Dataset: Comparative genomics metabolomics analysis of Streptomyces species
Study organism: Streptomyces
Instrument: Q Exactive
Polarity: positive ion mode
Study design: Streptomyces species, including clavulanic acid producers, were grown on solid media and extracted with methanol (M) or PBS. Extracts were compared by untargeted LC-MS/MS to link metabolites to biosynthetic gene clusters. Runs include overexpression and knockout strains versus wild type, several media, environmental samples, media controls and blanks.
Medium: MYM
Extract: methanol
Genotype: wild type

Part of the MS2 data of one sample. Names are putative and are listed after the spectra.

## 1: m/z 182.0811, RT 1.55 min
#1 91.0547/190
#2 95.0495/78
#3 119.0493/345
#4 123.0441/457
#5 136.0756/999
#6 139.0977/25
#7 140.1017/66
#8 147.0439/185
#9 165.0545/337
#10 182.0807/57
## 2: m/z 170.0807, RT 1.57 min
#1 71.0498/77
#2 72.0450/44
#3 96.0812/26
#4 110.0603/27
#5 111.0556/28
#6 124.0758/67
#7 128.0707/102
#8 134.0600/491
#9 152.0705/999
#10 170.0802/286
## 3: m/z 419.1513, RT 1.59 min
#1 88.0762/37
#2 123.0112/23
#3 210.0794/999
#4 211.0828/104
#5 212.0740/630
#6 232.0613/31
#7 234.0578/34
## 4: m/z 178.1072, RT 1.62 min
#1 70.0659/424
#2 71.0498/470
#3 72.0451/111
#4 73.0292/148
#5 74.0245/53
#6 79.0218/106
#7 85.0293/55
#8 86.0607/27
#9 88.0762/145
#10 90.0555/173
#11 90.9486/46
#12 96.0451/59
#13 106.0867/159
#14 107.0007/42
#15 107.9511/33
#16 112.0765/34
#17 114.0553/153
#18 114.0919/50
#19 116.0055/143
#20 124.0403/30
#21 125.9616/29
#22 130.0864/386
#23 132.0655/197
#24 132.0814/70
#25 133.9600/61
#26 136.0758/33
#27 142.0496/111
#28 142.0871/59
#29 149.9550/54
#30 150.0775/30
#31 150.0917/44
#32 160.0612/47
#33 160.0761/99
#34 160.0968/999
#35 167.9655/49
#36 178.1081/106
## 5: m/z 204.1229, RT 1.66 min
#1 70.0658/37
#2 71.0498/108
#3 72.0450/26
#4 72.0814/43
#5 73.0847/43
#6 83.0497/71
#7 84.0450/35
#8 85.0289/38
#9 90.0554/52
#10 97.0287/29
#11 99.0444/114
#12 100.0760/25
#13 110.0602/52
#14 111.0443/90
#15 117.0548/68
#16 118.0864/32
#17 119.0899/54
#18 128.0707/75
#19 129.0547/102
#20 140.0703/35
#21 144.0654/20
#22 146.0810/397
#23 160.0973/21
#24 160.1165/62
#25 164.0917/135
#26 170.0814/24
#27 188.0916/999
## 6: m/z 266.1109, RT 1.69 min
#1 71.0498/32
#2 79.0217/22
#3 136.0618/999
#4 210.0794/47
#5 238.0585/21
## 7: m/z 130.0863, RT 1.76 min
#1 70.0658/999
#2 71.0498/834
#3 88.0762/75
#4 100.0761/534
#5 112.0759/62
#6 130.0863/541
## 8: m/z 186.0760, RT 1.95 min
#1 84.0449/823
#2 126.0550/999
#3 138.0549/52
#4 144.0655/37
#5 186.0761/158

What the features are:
1 (182.0811): [M+H]+ of Tyrosine (C9H11NO3); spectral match. NC(Cc1ccc(O)cc1)C(=O)O. Compound class: Organic acids and derivatives > Carboxylic acids and derivatives.
2 (170.0807): The ion is C8H12NO3+.
3 (419.1513): The ion is C14H31N2O8S2+. Class: Oxazinanes.
4 (178.1072): Likely formula C7H15NO4 ([M+H]+, ion C7H16NO4+).
5 (204.1229): The ion is C9H18NO4+.
6 (266.1109): Not annotated.
7 (130.0863): The ion is C6H12NO2+.
Possible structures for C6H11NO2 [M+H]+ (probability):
0.32 4-Acetamidobutanal, CC(=O)NCCCC=O
0.68 not listed
8 (186.0760): The ion is C8H12NO4+.
